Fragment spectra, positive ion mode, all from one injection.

add_spectrum(id=1, precursor_charge="1+", prec_mz=393.3368, moz=[71.086, 123.044, 184.074, 361.275, 375.327], i=[4, 100, 4, 11, 13], label=["C5H11+", "C7H7O2+", "", "", "C25H43O2+ (loss of H2O)"])
Result: Likely formula C25H44O3 ([M+H]+, ion C25H45O3+). Confidence 0.98. tR 466 s.
Candidates for C25H44O3 [M+H]+, with the chance of each: 5-(2-hydroxynonadecyl)benzene-1,3-diol, CCCCCCCCCCCCCCCCCC(O)Cc1cc(O)cc(O)c1 (in silico) 0.10 | none of these 0.90

add_spectrum(id=2, precursor_charge="1+", prec_mz=371.2585, moz=[81.070, 93.070, 95.086, 105.070, 119.086, 121.101, 145.101, 157.101, 159.117, 197.133, 211.149, 225.164, 235.149, 317.227, 335.236, 353.248, 354.252, 371.259], i=[15, 12, 13, 6, 6, 6, 12, 6, 14, 6, 15, 9, 6, 6, 20, 100, 12, 69], label=["C6H9+", "C7H9+", "C7H11+", "C8H9+", "C9H11+", "C9H13+", "C11H13+", "C12H13+", "C12H15+", "C15H17+", "C16H19+", "C17H21+", "", "C24H29+ (loss of 3 H2O)", "C24H31O+ (loss of 2 H2O)", "C24H33O2+ (loss of H2O)", "", "precursor"])
Result: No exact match. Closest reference: cholic acid, CC(CCC(=O)O)C1CCC2C3C(O)CC4CC(O)CCC4(C)C3CC(O)C12C ([M+H-2H2O]+ 373.2737), shifted by -2.0157 (-H2). (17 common, 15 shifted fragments) Ion formula C24H35O3+. The scaffold is a hypothesis. tR 236 s.

add_spectrum(id=3, precursor_charge="1+", prec_mz=790.5700, moz=[57.071, 59.050, 69.070, 71.086, 78.928, 81.070, 83.086, 86.097, 95.086, 109.102, 115.075, 125.000, 164.008, 184.074, 185.077, 290.766, 605.549, 734.083], i=[6, 22, 7, 8, 5, 10, 5, 7, 6, 6, 6, 6, 7, 100, 7, 5, 12, 6], label=["C4H9+", "C3H7O+", "C5H9+", "C5H11+", "", "C6H9+", "C6H11+", "C5H12N+", "C7H11+", "C8H13+", "C6H11O2+", "C2H6O4P+", "", "C5H15NO4P+", "", "", "C39H73O4+", ""])
Result: Level 3: PC O-38:7 | C46H80NO7P | [M+H]+. tR 478 s.

add_spectrum(id=4, precursor_charge="1+", prec_mz=403.2305, moz=[331.210, 332.214, 403.231], i=[94, 5, 100], label=["C15H32NaO6+ (loss of C3H4O2)", "", "precursor"])
Result: Likely formula C18H36O8 ([M+Na]+, ion C18H36NaO8+). Confidence 0.97. tR 231 s.
Candidates for C18H36O8 [M+Na]+, with the chance of each: CC(O)COC(C)COC(C)COC(C)COC(C)COCCC(=O)O 0.21 | CCC(C)COCCOCCOCCOCCOCCOCCC(=O)O 0.15 | CC(O)COC(C)COC(C)COC(C)COC(C)COC(C)C(=O)O (in silico) 0.03 | none of these 0.61

add_spectrum(id=5, precursor_charge="1+", prec_mz=253.1949, moz=[67.055, 81.070, 91.054, 93.070, 105.069, 109.101, 143.086, 149.132, 157.101, 158.105, 159.117, 171.117, 183.116, 185.132, 197.132, 208.984, 211.148, 253.195], i=[2, 3, 2, 2, 2, 2, 6, 3, 22, 2, 4, 3, 2, 2, 7, 2, 2, 100], label=["C5H7+", "C6H9+", "C7H7+", "C7H9+", "C8H9+", "C8H13+", "C11H11+", "C11H17+", "C12H13+ (loss of C7H12)", "", "C12H15+ (loss of C7H10)", "C13H15+ (loss of C6H10)", "", "C14H17+ (loss of C5H8)", "C15H17+ (loss of C4H8)", "", "C16H19+ (loss of C3H6)", "precursor"])
Result: Composition C19H25+; not identified further. Confidence 0.99. tR 212 s.

add_spectrum(id=6, precursor_charge="1+", prec_mz=293.2109, moz=[55.055, 67.055, 81.070, 83.086, 93.070, 95.049, 95.086, 109.101, 119.086, 121.101, 123.118, 145.102, 151.112, 159.117, 177.128, 223.133, 275.200, 293.211], i=[6, 26, 46, 5, 7, 19, 39, 17, 5, 6, 6, 6, 23, 6, 7, 12, 5, 100], label=["C4H7+", "C5H7+", "C6H9+", "C6H11+", "C7H9+", "C6H7O+", "C7H11+", "C8H13+", "C9H11+", "C9H13+", "C9H15+", "C11H13+", "C10H15O+", "C12H15+", "C12H17O+", "C13H19O3+ (loss of C5H10)", "C18H27O2+ (loss of H2O)", "precursor"])
Result: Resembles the [M+H]+ spectrum of FA 18:3 (m/z 279.2319); the precursor differs by +O -H2. 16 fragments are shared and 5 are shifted. Ion C18H29O3+, neutral C18H28O3. The formula is firmer than the structure. tR 358 s.

add_spectrum(id=7, precursor_charge="1+", prec_mz=276.0700, moz=[81.070, 119.086, 123.117, 126.022, 133.101, 147.117, 168.991, 200.029, 202.010, 202.033, 216.025, 216.048, 217.032, 218.039, 231.048, 244.043, 259.043, 276.070], i=[8, 10, 23, 8, 15, 7, 9, 75, 9, 39, 26, 30, 100, 23, 71, 63, 28, 48], label=["C6H9+", "C9H11+", "", "C2H8NO3S+", "", "", "", "C12H8OS+•", "", "C11H8NOS+ (loss of C3H6O2)", "C12H8O2S+•", "C12H10NOS+ (loss of C2H4O2)", "C12H9O2S+ (loss of C2H5NO)", "", "C13H11O2S+ (loss of CH3NO)", "C13H10NO2S+ (loss of CH4O)", "C14H11O3S+ (loss of NH3)", "precursor"])
Result: Composition C14H14NO3S+; not identified further. Confidence 0.90. tR 251 s.

add_spectrum(id=8, precursor_charge="1+", prec_mz=457.2670, moz=[70.066, 72.081, 84.045, 84.081, 86.097, 102.055, 110.072, 116.071, 120.081, 129.102, 136.076, 165.102, 199.181, 215.140, 227.178, 231.098, 249.158, 342.203], i=[48, 38, 7, 18, 100, 4, 11, 19, 27, 17, 22, 4, 19, 6, 4, 18, 4, 7], label=["C4H8N+", "C4H10N+", "C4H6NO+", "C5H10N+", "C5H12N+", "", "C5H8N3+", "C5H10NO2+", "C8H10N+", "C6H13N2O+", "C8H10NO+", "C9H13N2O+", "C11H23N2O+", "C10H19N2O3+", "", "C9H15N2O5+", "", "C16H28N3O5+"])
Result: Likely formula C21H36N4O7 ([M+H]+, ion C21H37N4O7+). Confidence 0.97. tR 152 s.

add_spectrum(id=9, precursor_charge="1+", prec_mz=269.1748, moz=[81.070, 93.070, 95.086, 107.086, 109.101, 133.101, 135.081, 151.112, 163.148, 173.133, 175.112, 179.107, 191.143, 193.123, 215.143, 233.154, 251.166, 269.175], i=[32, 29, 23, 31, 24, 25, 40, 23, 22, 31, 26, 40, 38, 26, 27, 69, 24, 100], label=["C6H9+", "C7H9+", "C7H11+", "C8H11+", "C8H13+", "C10H13+", "C9H11O+", "", "C12H19+", "C13H17+ (loss of C2H8O4)", "C12H15O+ (loss of C3H10O3)", "", "C13H19O+ (loss of C2H6O3)", "", "C15H19O+ (loss of 3 H2O)", "C15H21O2+ (loss of 2 H2O)", "C15H23O3+ (loss of H2O)", "precursor"])
Result: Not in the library, but it fragments like Verrucarol (CC1=CC2OC3CC(O)C(C)(C2(CO)CC1)C31CO1) offset by +2.0157 = +H2. 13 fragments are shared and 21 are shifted. Likely C15H24O4, observed as [M+H]+. The scaffold is a hypothesis. tR 139 s.

add_spectrum(id=10, precursor_charge="1+", prec_mz=549.2924, moz=[70.065, 72.081, 84.081, 86.097, 100.076, 110.071, 116.071, 120.081, 146.081, 259.165, 263.139, 287.160], i=[17, 13, 3, 42, 23, 6, 67, 42, 100, 52, 50, 35], label=["C4H8N+", "C4H10N+", "", "C5H12N+", "C5H10NO+", "C5H8N3+", "C5H10NO2+", "C8H10N+", "C6H12NO3+", "C12H23N2O4+", "C14H19N2O3+", "C13H23N2O5+"])
Result: Composition C27H41N4O8+; not identified further. Class: Carboxylic acids and derivatives. Confidence 0.98. tR 187 s.

add_spectrum(id=11, precursor_charge="1+", prec_mz=241.1437, moz=[69.034, 69.070, 83.049, 83.086, 85.065, 93.070, 95.086, 97.065, 111.081, 129.055, 129.091, 135.117, 139.075, 143.071, 157.086, 177.127, 195.138, 241.144], i=[32, 26, 27, 17, 22, 35, 27, 17, 49, 44, 45, 19, 19, 24, 39, 25, 44, 100], label=["C4H5O+", "C5H9+", "C5H7O+", "C6H11+", "C5H9O+", "C7H9+", "C7H11+", "C6H9O+", "C7H11O+", "C6H9O3+", "C7H13O2+", "C10H15+", "C8H11O2+", "C7H11O3+ (loss of C6H10O)", "C8H13O3+ (loss of C5H8O)", "C12H17O+ (loss of CH2O2 + H2O)", "C12H19O2+ (loss of CH2O2)", "precursor"])
Result: Likely formula C13H20O4 ([M+H]+, ion C13H21O4+). Confidence 0.90. tR 186 s.

add_spectrum(id=12, precursor_charge="1+", prec_mz=240.0868, moz=[55.055, 83.049, 84.045, 84.081, 101.060, 112.039, 136.076, 140.034, 165.054, 179.056, 182.082, 194.082, 224.091, 240.086], i=[11, 4, 3, 5, 22, 5, 19, 100, 5, 3, 5, 5, 6, 10], label=["C4H7+", "C5H7O+", "", "C5H10N+", "C5H9O2+", "C5H6NO2+", "C8H10NO+", "C6H6NO3+", "C9H9O3+ (loss of C2H5NO2)", "", "C9H12NO3+ (loss of C2H2O2)", "C10H12NO3+ (loss of CH2O2)", "", "precursor"])
Result: Likely formula C11H13NO5 ([M+H]+, ion C11H14NO5+). Class: Pyridines and derivatives. Confidence 0.97. tR 22 s.

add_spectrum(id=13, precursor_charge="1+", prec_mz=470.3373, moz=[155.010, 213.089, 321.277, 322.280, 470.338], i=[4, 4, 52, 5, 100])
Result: No annotation. tR 450 s.

add_spectrum(id=14, precursor_charge="1+", prec_mz=538.2227, moz=[70.065, 72.081, 84.081, 86.097, 110.072, 120.081, 136.076, 206.118, 220.134, 221.130, 222.113, 277.191, 292.201, 293.187, 294.219, 310.213, 458.266, 459.267], i=[14, 89, 5, 46, 18, 5, 12, 54, 7, 12, 87, 17, 12, 11, 24, 7, 100, 17], label=["C4H8N+", "C4H10N+", "C5H10N+", "C5H12N+", "C5H8N3+", "C8H10N+", "C8H10NO+", "C12H16NO2+", "C13H18NO2+", "C12H17N2O2+", "C12H16NO3+", "C16H25N2O2+", "", "C16H25N2O3+", "C16H28N3O2+", "C16H28N3O3+", "C25H36N3O5+ (loss of SO3)", ""])
Result: Likely formula C25H35N3O8S ([M+H]+, ion C25H36N3O8S+). Confidence 0.92. tR 155 s.

add_spectrum(id=15, precursor_charge="1+", prec_mz=465.1996, moz=[52.972, 70.066, 72.081, 84.045, 84.081, 86.097, 102.938, 110.072, 120.081, 133.936, 153.979, 156.079, 185.890, 465.200], i=[2, 5, 10, 3, 3, 25, 2, 4, 10, 2, 2, 2, 2, 100], label=["", "C4H8N+", "C4H10N+", "C4H6NO+", "C5H10N+", "C5H12N+", "", "", "C8H10N+", "", "", "C9H11NNa+", "", "precursor"])
Result: Likely formula C24H30N2O6 ([M+Na]+, ion C24H30N2NaO6+). Class: Cinnamic acids and derivatives. Another ion of the same compound would help confirm this. Confidence 0.91. tR 212 s.

add_spectrum(id=16, precursor_charge="1+", prec_mz=439.1868, moz=[70.066, 72.081, 84.081, 86.097, 110.071, 120.081, 129.102, 147.044, 201.055, 204.103, 256.061, 291.065, 292.203, 298.108, 315.133, 323.092, 422.160, 439.187], i=[16, 49, 9, 29, 7, 9, 7, 34, 100, 28, 55, 9, 11, 23, 7, 49, 39, 62], label=["C4H8N+", "C4H10N+", "C5H10N+", "C5H12N+", "", "C8H10N+", "C6H13N2O+", "C9H7O2+", "C12H9O3+", "C12H14NO2+", "C14H10NO4+", "C18H11O4+", "", "C17H16NO4+", "", "C19H15O5+", "C24H24NO6+ (loss of NH3)", "precursor"])
Result: Best ion formula, uncertain: C24H27N2O6+. Confidence 0.88. tR 175 s.

add_spectrum(id=17, precursor_charge="1+", prec_mz=455.3160, moz=[81.070, 87.045, 93.071, 95.086, 107.086, 109.101, 121.101, 123.117, 151.113, 165.091, 189.092, 191.107, 203.108, 205.123, 332.780, 381.335, 398.876, 455.313], i=[7, 3, 5, 23, 6, 14, 4, 5, 5, 100, 4, 14, 7, 18, 4, 4, 4, 7], label=["C6H9+", "", "C7H9+", "C7H11+", "C8H11+", "C8H13+", "C9H13+", "C9H15+", "C10H15O+", "C10H13O2+", "", "C12H15O2+", "C13H15O2+", "C13H17O2+", "", "", "", "precursor"])
Result: Composition C29H43O4+; not identified further. Class: Prenol lipids. Confidence 0.99. tR 474 s.

add_spectrum(id=18, precursor_charge="1+", prec_mz=604.2763, moz=[70.066, 72.081, 84.045, 84.081, 86.097, 110.071, 120.081, 136.076, 165.102, 259.109, 276.134, 329.150], i=[21, 13, 4, 7, 26, 4, 100, 32, 30, 7, 23, 8], label=["C4H8N+", "C4H10N+", "C4H6NO+", "C5H10N+", "C5H12N+", "", "C8H10N+", "C8H10NO+", "C9H13N2O+", "C14H15N2O3+", "C14H18N3O3+", "C18H21N2O4+"])
Result: Likely formula C32H37N5O7 ([M+H]+, ion C32H38N5O7+). Class: Polypeptides. Confidence 1.00. tR 196 s.
Candidates for C32H37N5O7 [M+H]+, with the chance of each: NC(=O)CCC(NC(=O)C(N)Cc1ccccc1)C(=O)NC(Cc1ccc(O)cc1)C(=O)NC(Cc1ccccc1)C(=O)O (in silico) 0.22 | none of these 0.78

add_spectrum(id=19, precursor_charge="1+", prec_mz=439.2783, moz=[107.086, 109.102, 128.032, 307.202, 352.248, 421.269, 439.278], i=[4, 5, 24, 5, 22, 8, 100], label=["C8H11+", "C8H13+", "C3H7NNaO3+", "", "", "C21H38N2NaO5+ (loss of H2O)", "precursor"])
Result: Likely formula C21H40N2O6 ([M+Na]+, ion C21H40N2NaO6+). Class: Carboxylic acids and derivatives. Confidence 0.96. tR 361 s.
Candidates for C21H40N2O6 [M+Na]+, with the chance of each: CCCCCCCCCCCCCC(O)CC(=O)NCC(=O)NC(CO)C(=O)O (in silico) 0.07 | CC(C)CCCCCCCCCCC(O)CC(=O)NCC(=O)NC(CO)C(=O)O (in silico) 0.05 | none of these 0.88

add_spectrum(id=20, precursor_charge="1+", prec_mz=383.0872, moz=[51.017, 61.920, 61.929, 70.066, 72.081, 86.097, 110.071, 147.178, 162.193, 172.039, 257.190, 309.087, 323.069, 337.081, 361.132, 365.079, 383.088], i=[6, 6, 6, 8, 10, 31, 9, 7, 7, 7, 9, 89, 11, 100, 8, 14, 49], label=["", "", "", "", "", "", "", "", "", "C10H6NO2+", "", "C17H13N2O4+ (loss of C2H2O3)", "", "C18H13N2O5+ (loss of CH2O2)", "", "C19H13N2O6+ (loss of H2O)", "precursor"])
Result: Formula C19H14N2O7 ([M+H]+), rings plus double bonds: 14. No structure assigned. tR 214 s.

add_spectrum(id=21, precursor_charge="1+", prec_mz=273.1235, moz=[84.081, 120.081, 148.076, 162.055, 218.870, 273.124], i=[100, 3, 4, 34, 4, 90], label=["C5H10N+", "", "C9H10NO+", "C9H8NO2+", "", "precursor"])
Result: Composition C15H17N2O3+; not identified further. Confidence 0.97. tR 181 s.
Candidates for C15H16N2O3 [M+H]+, with the chance of each: N-(2-oxochromen-6-yl)piperidine-2-carboxamide, O=C(Nc1ccc2oc(=O)ccc2c1)C1CCCCN1 0.10 | none of these 0.90

add_spectrum(id=22, precursor_charge="1+", prec_mz=213.1234, moz=[70.066, 72.081, 84.081, 86.097, 110.071, 116.071, 184.097, 188.925, 194.081, 195.113, 213.123], i=[100, 5, 26, 4, 30, 25, 5, 3, 4, 3, 32], label=["C4H8N+", "C4H10N+", "C5H10N+", "", "", "C5H10NO2+ (loss of C5H7NO)", "C9H14NO3+ (loss of CH3N)", "", "", "", "precursor"])
Result: Composition C10H17N2O3+; not identified further. Class: Carboxylic acids and derivatives. Possibly formed in the source. Confidence 1.00. tR 21 s.

add_spectrum(id=23, precursor_charge="1+", prec_mz=267.1378, moz=[107.049, 121.065, 133.065, 145.065, 147.081, 159.081, 173.097, 267.139], i=[100, 8, 24, 3, 17, 12, 4, 32], label=["C7H7O+", "C8H9O+", "C9H9O+", "", "C10H11O+", "C11H11O+", "C12H13O+ (loss of C6H6O)", "precursor"])
Result: Composition C18H19O2+; not identified further. Confidence 1.00. tR 220 s.

add_spectrum(id=24, precursor_charge="1+", prec_mz=547.3100, moz=[70.066, 72.081, 84.045, 84.081, 86.097, 110.072, 116.071, 120.081, 129.103, 136.076, 178.087, 178.123, 229.155, 238.075, 291.170, 291.203, 319.166, 319.201], i=[25, 21, 5, 16, 65, 8, 25, 24, 6, 10, 100, 44, 12, 10, 40, 5, 33, 8], label=["C4H8N+", "C4H10N+", "C4H6NO+", "C5H10N+", "C5H12N+", "C5H8N3+", "C5H10NO2+", "C8H10N+", "C6H13N2O+", "C8H10NO+", "C10H12NO2+", "C11H16NO+", "C11H21N2O3+", "", "C16H23N2O3+", "C12H27N4O4+", "C17H23N2O4+", "C18H27N2O3+"])
Result: Likely formula C28H42N4O7 ([M+H]+, ion C28H43N4O7+). Confidence 0.91. tR 213 s.

add_spectrum(id=25, precursor_charge="1+", prec_mz=342.1573, moz=[70.066, 72.081, 84.081, 86.097, 110.071, 129.102, 136.076, 156.077, 324.146, 342.155], i=[13, 4, 7, 13, 100, 4, 4, 10, 8, 14], label=["", "", "", "", "C5H8N3+", "", "", "C6H10N3O2+", "C17H18N5O2+ (loss of H2O)", "precursor"])
Result: Formula C17H19N5O3, ion [M+H]+. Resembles His Trp from METLIN (NC(Cc1c[nH]cn1)C(=O)NC(Cc1c[nH]c2ccccc12)C(=O)O) but not peak for peak; possibly an isomer. Belongs to Organic acids and derivatives > Carboxylic acids and derivatives. tR 34 s.

add_spectrum(id=26, precursor_charge="1+", prec_mz=251.1642, moz=[81.070, 93.070, 95.086, 105.070, 107.086, 109.065, 109.102, 121.101, 133.101, 145.102, 147.117, 173.133, 175.112, 191.144, 193.123, 205.159, 233.154, 251.164], i=[23, 21, 24, 21, 29, 29, 11, 18, 24, 7, 8, 8, 10, 12, 24, 11, 28, 100], label=["C6H9+", "C7H9+", "C7H11+", "C8H9+", "C8H11+", "C7H9O+", "C8H13+", "C9H13+", "C10H13+", "C11H13+", "C11H15+", "C13H17+ (loss of C2H6O3)", "C12H15O+ (loss of C3H8O2)", "C13H19O+ (loss of C2H4O2)", "C12H17O2+ (loss of C3H6O)", "C14H21O+ (loss of CH2O2)", "C15H21O2+ (loss of H2O)", "precursor"])
Result: Likely formula C15H22O3 ([M+H]+, ion C15H23O3+). Confidence 0.82. tR 165 s.

add_spectrum(id=27, precursor_charge="1+", prec_mz=473.2739, moz=[70.066, 72.081, 84.045, 84.081, 86.097, 98.060, 110.071, 120.081, 126.055, 183.150, 185.165, 199.181, 200.138, 201.124, 211.145, 228.135, 263.139, 360.193], i=[100, 20, 5, 8, 69, 7, 4, 14, 4, 31, 4, 7, 3, 4, 24, 4, 30, 23], label=["C4H8N+", "C4H10N+", "C4H6NO+", "C5H10N+", "C5H12N+", "C5H8NO+", "C5H8N3+", "C8H10N+", "", "C10H19N2O+", "", "C11H23N2O+", "", "C9H17N2O3+", "C11H19N2O2+", "", "C14H19N2O3+", "C19H26N3O4+"])
Result: Likely formula C25H36N4O5 ([M+H]+, ion C25H37N4O5+). Class: Polypeptides. Confidence 0.99. tR 188 s.
Candidates for C25H36N4O5 [M+H]+, with the chance of each: CCC(C)C(N)C(=O)N1CCCC1C(=O)N1CCCC1C(=O)NC(Cc1ccccc1)C(=O)O (in silico) 0.12 | CC(C)CC(N)C(=O)N1CCCC1C(=O)N1CCCC1C(=O)NC(Cc1ccccc1)C(=O)O (in silico) 0.06 | none of these 0.82

add_spectrum(id=28, precursor_charge="1+", prec_mz=392.0956, moz=[70.065, 74.060, 84.081, 86.097, 86.937, 102.055, 104.053, 110.071, 130.050, 130.086, 147.077, 147.112, 156.077, 187.144, 392.096], i=[24, 8, 37, 51, 6, 7, 8, 16, 7, 8, 14, 8, 7, 8, 100], label=["C4H8N+", "C3H8NO+", "C5H10N+", "C5H12N+", "", "C4H8NO2+", "", "", "C5H8NO3+", "C6H12NO2+", "", "", "", "", "precursor"])
Result: Likely formula C16H19NO9 ([M+Na]+, ion C16H19NNaO9+). Another ion of the same compound would help confirm this. Confidence 0.92. tR 35 s.

add_spectrum(id=29, precursor_charge="1+", prec_mz=253.0859, moz=[61.070, 70.968, 72.018, 146.183, 211.076, 253.087], i=[5, 4, 4, 5, 100, 61], label=["", "", "", "", "C14H11O2+ (loss of C2H2O)", "precursor"])
Result: Composition C16H13O3+; not identified further. Confidence 0.92. tR 233 s.
Candidates, with the chance of each: (9-oxo-10H-anthracen-2-yl) acetate, CC(=O)Oc1ccc2c(c1)C(=O)c1ccccc1C2 as [M+H]+ 0.11 | (4-acetyloxy-3-phenylphenyl) acetate, CC(=O)Oc1ccc(OC(C)=O)c(-c2ccccc2)c1 as [M+H-H2O]+ 0.04 | 1-(7-acetyldibenzofuran-3-yl)ethanone, CC(=O)c1ccc2c(c1)oc1cc(C(C)=O)ccc12 as [M+H]+ 0.04 | none of these 0.81

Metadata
Source: Mus musculus
MS platform: Q Exactive
Preparation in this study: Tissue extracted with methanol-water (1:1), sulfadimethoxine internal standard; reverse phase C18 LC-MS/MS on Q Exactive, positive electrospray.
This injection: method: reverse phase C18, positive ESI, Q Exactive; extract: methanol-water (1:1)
Data set: ABX 3D Mouse Plates 1-16
Tags: 3DMouse
